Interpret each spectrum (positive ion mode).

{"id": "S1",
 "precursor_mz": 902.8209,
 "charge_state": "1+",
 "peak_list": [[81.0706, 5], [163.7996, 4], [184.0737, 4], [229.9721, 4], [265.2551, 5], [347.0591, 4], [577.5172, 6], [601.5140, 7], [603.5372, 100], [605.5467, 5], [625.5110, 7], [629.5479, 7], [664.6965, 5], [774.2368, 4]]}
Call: [M+NH4]+ of TG 54:3, C57H104O6 (rule-based lipid annotation). Only the total of carbons and double bonds is known. Elutes at 7.5 min. CE 25.
Fragment ions: 81.0706 C6H9+; 265.2551 C18H33O+

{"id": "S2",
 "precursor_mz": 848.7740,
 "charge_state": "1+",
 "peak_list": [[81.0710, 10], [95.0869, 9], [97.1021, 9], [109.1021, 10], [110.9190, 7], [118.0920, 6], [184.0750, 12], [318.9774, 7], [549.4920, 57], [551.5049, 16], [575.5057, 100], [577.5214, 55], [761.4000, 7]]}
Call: Lipid: TG 50:2 (C53H98O6, [M+NH4]+). Elutes at 7.5 min. CE 25.
Fragment ions: 81.0710 C6H9+; 95.0869 C7H11+; 97.1021 C7H13+; 109.1021 C8H13+; 549.4920 C35H65O4+

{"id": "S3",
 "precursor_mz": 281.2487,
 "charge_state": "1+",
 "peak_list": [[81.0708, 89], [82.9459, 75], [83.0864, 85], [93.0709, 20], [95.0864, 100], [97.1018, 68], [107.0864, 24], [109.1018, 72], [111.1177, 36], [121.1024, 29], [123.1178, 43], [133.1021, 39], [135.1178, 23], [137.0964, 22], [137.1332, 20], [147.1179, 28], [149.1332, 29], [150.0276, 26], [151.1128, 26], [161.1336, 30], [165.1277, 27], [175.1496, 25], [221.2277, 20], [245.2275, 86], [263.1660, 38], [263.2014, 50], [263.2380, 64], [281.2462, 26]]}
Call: The ion is C18H33O2+. Elutes at 7.5 min. CE 25.
Fragment ions: 81.0708 C6H9+; 83.0864 C6H11+; 93.0709 C7H9+; 95.0864 C7H11+; 97.1018 C7H13+; 107.0864 C8H11+; 109.1018 C8H13+; 111.1177 C8H15+; 121.1024 C9H13+; 123.1178 C9H15+; 133.1021 C10H13+; 135.1178 C10H15+; 137.0964 C9H13O+; 137.1332 C10H17+; 147.1179 C11H15+; 149.1332 C11H17+; 151.1128 C10H15O+; 221.2277 C16H29+; 245.2275 C18H29+

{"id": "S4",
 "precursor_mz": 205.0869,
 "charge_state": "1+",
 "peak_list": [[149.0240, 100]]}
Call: The ion is C12H13O3+. Elutes at 7.5 min. CE 25.
Possible structures for C12H14O4 [M+H-H2O]+ (probability): Diethyl phthalate, CCOC(=O)c1ccccc1C(=O)OCC 0.27; Monobutyl phthalate, CCCCOC(=O)c1ccccc1C(=O)O 0.03; something else 0.70
Fragment ions: 149.0240 C8H5O3+

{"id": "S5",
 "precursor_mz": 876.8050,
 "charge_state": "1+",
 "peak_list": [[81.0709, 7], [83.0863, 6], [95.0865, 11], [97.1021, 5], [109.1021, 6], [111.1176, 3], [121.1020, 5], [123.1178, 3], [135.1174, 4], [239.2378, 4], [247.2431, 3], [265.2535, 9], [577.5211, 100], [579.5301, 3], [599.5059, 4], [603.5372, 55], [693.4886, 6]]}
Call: Lipid: TG 52:2 (C55H102O6, [M+NH4]+). Sum composition; the individual chains are not resolved. Elutes at 7.6 min. CE 25.
Fragment ions: 81.0709 C6H9+; 83.0863 C6H11+; 95.0865 C7H11+; 97.1021 C7H13+; 109.1021 C8H13+; 121.1020 C9H13+; 135.1174 C10H15+

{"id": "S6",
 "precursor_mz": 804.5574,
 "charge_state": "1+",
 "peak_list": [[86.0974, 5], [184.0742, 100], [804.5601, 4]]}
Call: Ion C46H79NO8P+, likely [M+H]+ of C46H78NO8P; structure open. Elutes at 7.6 min. CE 25.
Fragment ions: 86.0974 C5H12N+; 184.0742 C5H15NO4P+; 804.5601 C46H79NO8P+ precursor

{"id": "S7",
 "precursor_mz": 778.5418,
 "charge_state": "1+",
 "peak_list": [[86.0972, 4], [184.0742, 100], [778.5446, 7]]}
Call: Ion C44H77NO8P+, likely [M+H]+ of C44H76NO8P; structure open. Class: Glycerophospholipids. Elutes at 7.6 min. CE 25.
Fragment ions: 184.0742 C5H15NO4P+; 778.5446 C44H77NO8P+ precursor

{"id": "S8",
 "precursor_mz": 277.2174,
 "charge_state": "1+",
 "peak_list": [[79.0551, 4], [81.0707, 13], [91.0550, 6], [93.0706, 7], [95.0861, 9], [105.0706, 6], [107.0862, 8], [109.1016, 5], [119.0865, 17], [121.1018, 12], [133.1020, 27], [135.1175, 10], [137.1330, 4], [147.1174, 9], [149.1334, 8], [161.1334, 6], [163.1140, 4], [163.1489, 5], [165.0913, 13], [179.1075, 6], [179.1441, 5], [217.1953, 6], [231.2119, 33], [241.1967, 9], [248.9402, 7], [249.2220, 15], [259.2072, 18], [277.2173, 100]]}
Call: The ion is C18H29O2+. Elutes at 7.6 min. CE 25.
Fragment ions: 79.0551 C6H7+; 81.0707 C6H9+; 91.0550 C7H7+; 93.0706 C7H9+; 95.0861 C7H11+; 105.0706 C8H9+; 107.0862 C8H11+; 109.1016 C8H13+; 119.0865 C9H11+; 121.1018 C9H13+; 133.1020 C10H13+; 135.1175 C10H15+; 137.1330 C10H17+; 147.1174 C11H15+; 149.1334 C11H17+; 161.1334 C12H17+; 163.1140 C11H15O+; 163.1489 C12H19+; 179.1075 C11H15O2+; 179.1441 C12H19O+; 231.2119 C17H27+; 241.1967 C18H25+; 259.2072 C18H27O+; 277.2173 C18H29O2+ precursor

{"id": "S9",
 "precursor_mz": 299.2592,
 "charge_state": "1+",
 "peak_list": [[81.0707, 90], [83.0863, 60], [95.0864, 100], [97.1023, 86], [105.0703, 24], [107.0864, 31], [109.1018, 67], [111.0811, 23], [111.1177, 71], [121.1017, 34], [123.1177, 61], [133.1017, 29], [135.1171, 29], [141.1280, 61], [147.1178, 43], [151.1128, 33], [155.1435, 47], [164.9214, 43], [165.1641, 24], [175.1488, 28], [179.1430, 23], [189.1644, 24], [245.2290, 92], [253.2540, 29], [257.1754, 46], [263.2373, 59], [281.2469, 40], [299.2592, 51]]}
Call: The ion is C18H35O3+. Elutes at 7.6 min. CE 25.
Fragment ions: 81.0707 C6H9+; 83.0863 C6H11+; 95.0864 C7H11+; 97.1023 C7H13+; 105.0703 C8H9+; 107.0864 C8H11+; 109.1018 C8H13+; 111.0811 C7H11O+; 111.1177 C8H15+; 121.1017 C9H13+; 123.1177 C9H15+; 133.1017 C10H13+; 135.1171 C10H15+; 141.1280 C9H17O+; 147.1178 C11H15+; 151.1128 C10H15O+; 155.1435 C10H19O+; 245.2290 C18H29+; 253.2540 C17H33O+; 299.2592 C18H35O3+ precursor

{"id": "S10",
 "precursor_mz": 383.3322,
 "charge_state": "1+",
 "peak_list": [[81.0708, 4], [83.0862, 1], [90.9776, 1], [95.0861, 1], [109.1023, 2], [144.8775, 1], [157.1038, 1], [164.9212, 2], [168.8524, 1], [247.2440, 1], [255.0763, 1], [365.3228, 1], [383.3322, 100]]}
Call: The ion is C27H43O+. Elutes at 7.6 min. CE 25.
Possible structures (probability): 3,5-cholestadien-7-one, CC(C)CCCC(C)C1CCC2C3C(=O)C=C4C=CCCC4(C)C3CCC12C as [M+H]+ 0.21; CC(C)CCCC(C)C1CCC2C3=CC=C4CC(=O)CCC4(C)C3CCC21C as [M+H]+ 0.12; 7-Oxocholesterol, CC(C)CCCC(C)C1CCC2C3C(=O)C=C4CC(O)CCC4(C)C3CCC12C as [M+H-H2O]+ 0.06; CC(C)CCCC(C)C1CCC2C3C(C=O)=C4C=CCCC4(C)C3CCC12C as [M+H]+ 0.05; CC(C)CCCC(C)C1CCC2C3CC(=O)C4=CC=CCC4(C)C3CCC12C as [M+H]+ 0.03; something else 0.53
Fragment ions: 81.0708 C6H9+; 83.0862 C6H11+; 95.0861 C7H11+; 109.1023 C8H13+; 247.2440 C18H31+; 365.3228 C27H41+; 383.3322 C27H43O+ precursor

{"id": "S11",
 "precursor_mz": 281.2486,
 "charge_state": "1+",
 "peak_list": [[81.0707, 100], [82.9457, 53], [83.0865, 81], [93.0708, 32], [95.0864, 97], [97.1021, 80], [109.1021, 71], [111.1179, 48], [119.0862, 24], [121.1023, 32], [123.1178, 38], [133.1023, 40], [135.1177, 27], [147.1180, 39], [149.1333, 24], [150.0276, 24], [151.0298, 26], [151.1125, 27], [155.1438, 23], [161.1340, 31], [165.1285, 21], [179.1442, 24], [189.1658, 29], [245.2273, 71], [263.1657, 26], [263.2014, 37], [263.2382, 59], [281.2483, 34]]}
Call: The ion is C18H33O2+. Elutes at 7.6 min. CE 25.
Fragment ions: 81.0707 C6H9+; 83.0865 C6H11+; 93.0708 C7H9+; 95.0864 C7H11+; 97.1021 C7H13+; 109.1021 C8H13+; 111.1179 C8H15+; 119.0862 C9H11+; 121.1023 C9H13+; 123.1178 C9H15+; 133.1023 C10H13+; 135.1177 C10H15+; 147.1180 C11H15+; 149.1333 C11H17+; 151.1125 C10H15O+; 155.1438 C10H19O+; 165.1285 C11H17O+; 179.1442 C12H19O+; 281.2483 C18H33O2+ precursor

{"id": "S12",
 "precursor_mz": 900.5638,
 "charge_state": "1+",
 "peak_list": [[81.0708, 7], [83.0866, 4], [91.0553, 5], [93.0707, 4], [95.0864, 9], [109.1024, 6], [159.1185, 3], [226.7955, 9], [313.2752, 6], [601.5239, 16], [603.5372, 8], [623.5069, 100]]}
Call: Level 3: PI 38:6 | C47H79O13P | [M+NH4]+. Sum composition; the individual chains are not resolved. Elutes at 7.6 min. CE 25.
Fragment ions: 81.0708 C6H9+; 83.0866 C6H11+; 91.0553 C7H7+; 93.0707 C7H9+; 95.0864 C7H11+; 109.1024 C8H13+; 601.5239 C39H69O4+

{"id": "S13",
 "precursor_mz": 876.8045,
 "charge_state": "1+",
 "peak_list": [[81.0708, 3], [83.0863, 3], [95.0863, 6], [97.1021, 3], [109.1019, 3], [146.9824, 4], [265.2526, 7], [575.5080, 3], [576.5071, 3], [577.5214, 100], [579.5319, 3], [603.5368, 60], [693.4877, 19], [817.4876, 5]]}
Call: [M+NH4]+ of TG 52:2, C55H102O6 (rule-based lipid annotation). Only the total of carbons and double bonds is known. Elutes at 7.7 min. CE 25.
Fragment ions: 95.0863 C7H11+

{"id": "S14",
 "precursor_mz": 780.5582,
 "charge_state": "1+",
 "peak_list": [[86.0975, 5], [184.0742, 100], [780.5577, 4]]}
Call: Ion C44H79NO8P+, likely [M+H]+ of C44H78NO8P; structure open. Elutes at 7.7 min. CE 25.
Fragment ions: 86.0975 C5H12N+; 184.0742 C5H15NO4P+; 780.5577 C44H79NO8P+ precursor

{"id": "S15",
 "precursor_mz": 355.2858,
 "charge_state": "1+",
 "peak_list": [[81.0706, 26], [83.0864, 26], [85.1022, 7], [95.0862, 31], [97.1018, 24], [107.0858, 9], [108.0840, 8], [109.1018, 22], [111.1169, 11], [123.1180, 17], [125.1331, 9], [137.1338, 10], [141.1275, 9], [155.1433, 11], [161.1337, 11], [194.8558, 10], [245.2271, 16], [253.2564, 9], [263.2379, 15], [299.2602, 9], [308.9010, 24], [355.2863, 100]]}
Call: The ion is C21H39O4+. Elutes at 7.7 min. CE 25.
Fragment ions: 81.0706 C6H9+; 83.0864 C6H11+; 85.1022 C6H13+; 95.0862 C7H11+; 97.1018 C7H13+; 107.0858 C8H11+; 109.1018 C8H13+; 111.1169 C8H15+; 123.1180 C9H15+; 125.1331 C9H17+; 137.1338 C10H17+; 161.1337 C12H17+; 299.2602 C18H35O3+; 355.2863 C21H39O4+ precursor

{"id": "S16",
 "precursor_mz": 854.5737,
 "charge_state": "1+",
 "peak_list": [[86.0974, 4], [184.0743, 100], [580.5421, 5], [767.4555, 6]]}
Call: phosphatidylcholine; PC 42:10; C50H80NO8P; [M+H]+. Sum composition; the individual chains are not resolved. Elutes at 7.7 min. CE 25.
Fragment ions: 86.0974 C5H12N+; 184.0743 C5H15NO4P+

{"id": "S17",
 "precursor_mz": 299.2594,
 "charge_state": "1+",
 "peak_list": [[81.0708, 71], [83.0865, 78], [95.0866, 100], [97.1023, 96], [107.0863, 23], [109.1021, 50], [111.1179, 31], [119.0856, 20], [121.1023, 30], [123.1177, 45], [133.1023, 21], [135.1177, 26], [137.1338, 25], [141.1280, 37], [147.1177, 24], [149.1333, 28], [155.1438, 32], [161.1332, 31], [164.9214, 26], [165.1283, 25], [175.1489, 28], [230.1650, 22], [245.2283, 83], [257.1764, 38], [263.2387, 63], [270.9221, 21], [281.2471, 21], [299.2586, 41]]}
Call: The ion is C18H35O3+. Elutes at 7.7 min. CE 25.
Fragment ions: 81.0708 C6H9+; 83.0865 C6H11+; 95.0866 C7H11+; 97.1023 C7H13+; 107.0863 C8H11+; 109.1021 C8H13+; 111.1179 C8H15+; 119.0856 C9H11+; 121.1023 C9H13+; 123.1177 C9H15+; 133.1023 C10H13+; 135.1177 C10H15+; 137.1338 C10H17+; 141.1280 C9H17O+; 147.1177 C11H15+; 149.1333 C11H17+; 155.1438 C10H19O+; 161.1332 C12H17+; 245.2283 C18H29+; 263.2387 C18H31O+; 299.2586 C18H35O3+ precursor

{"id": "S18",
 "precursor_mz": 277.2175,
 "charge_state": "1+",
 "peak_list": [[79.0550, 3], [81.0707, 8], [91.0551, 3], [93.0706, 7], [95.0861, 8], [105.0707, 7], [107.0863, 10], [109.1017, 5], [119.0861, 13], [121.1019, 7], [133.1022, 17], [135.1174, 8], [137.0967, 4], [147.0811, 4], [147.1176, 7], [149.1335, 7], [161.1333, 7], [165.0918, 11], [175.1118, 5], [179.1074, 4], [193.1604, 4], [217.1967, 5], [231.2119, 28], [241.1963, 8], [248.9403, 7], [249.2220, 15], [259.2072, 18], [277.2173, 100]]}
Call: The ion is C18H29O2+. Elutes at 7.7 min. CE 25.
Fragment ions: 79.0550 C6H7+; 81.0707 C6H9+; 91.0551 C7H7+; 93.0706 C7H9+; 95.0861 C7H11+; 105.0707 C8H9+; 107.0863 C8H11+; 109.1017 C8H13+; 119.0861 C9H11+; 121.1019 C9H13+; 133.1022 C10H13+; 135.1174 C10H15+; 137.0967 C9H13O+; 147.0811 C10H11O+; 147.1176 C11H15+; 149.1335 C11H17+; 161.1333 C12H17+; 165.0918 C10H13O2+; 179.1074 C11H15O2+; 193.1604 C13H21O+; 217.1967 C16H25+; 231.2119 C17H27+; 241.1963 C18H25+; 259.2072 C18H27O+; 277.2173 C18H29O2+ precursor

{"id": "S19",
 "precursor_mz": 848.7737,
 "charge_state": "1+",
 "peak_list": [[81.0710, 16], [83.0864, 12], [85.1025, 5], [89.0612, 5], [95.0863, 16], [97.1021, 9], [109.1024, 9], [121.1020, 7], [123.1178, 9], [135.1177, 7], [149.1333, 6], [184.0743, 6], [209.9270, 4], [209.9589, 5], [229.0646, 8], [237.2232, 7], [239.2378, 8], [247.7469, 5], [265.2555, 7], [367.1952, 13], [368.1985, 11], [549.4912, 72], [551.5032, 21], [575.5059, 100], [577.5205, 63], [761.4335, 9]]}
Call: [M+NH4]+ of TG 50:2, C53H98O6 (rule-based lipid annotation). Elutes at 7.7 min. CE 25.
Fragment ions: 81.0710 C6H9+; 83.0864 C6H11+; 85.1025 C6H13+; 95.0863 C7H11+; 97.1021 C7H13+; 109.1024 C8H13+; 121.1020 C9H13+; 123.1178 C9H15+; 135.1177 C10H15+; 149.1333 C11H17+; 237.2232 C16H29O+; 265.2555 C18H33O+; 549.4912 C35H65O4+

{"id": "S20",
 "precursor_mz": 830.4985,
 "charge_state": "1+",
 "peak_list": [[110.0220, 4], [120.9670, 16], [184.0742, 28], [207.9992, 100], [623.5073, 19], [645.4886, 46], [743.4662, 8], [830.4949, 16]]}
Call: Ion C44H74NNaO10P+, likely [M+Na]+ of C44H74NO10P; structure open. Elutes at 7.7 min. CE 25.
Fragment ions: 110.0220 C3H5NNaO2+; 207.9992 C3H8NNaO6P+; 830.4949 C44H74NNaO10P+ precursor

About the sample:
Organism: Mus musculus
Acquired on: Thermo Q Exactive Plus Orbitrap
Material: liver
Treatment: normal diet
Genotype: LBP overexpression knock-in (LBP KI/KI)
Method: positive mode, reversed phase C18
Time: 16 weeks
Sample metadata: chromatography: Reversed phase; ACQUITY UPLC CSH C18 (100 x 2.1mm,1.7um)
Title: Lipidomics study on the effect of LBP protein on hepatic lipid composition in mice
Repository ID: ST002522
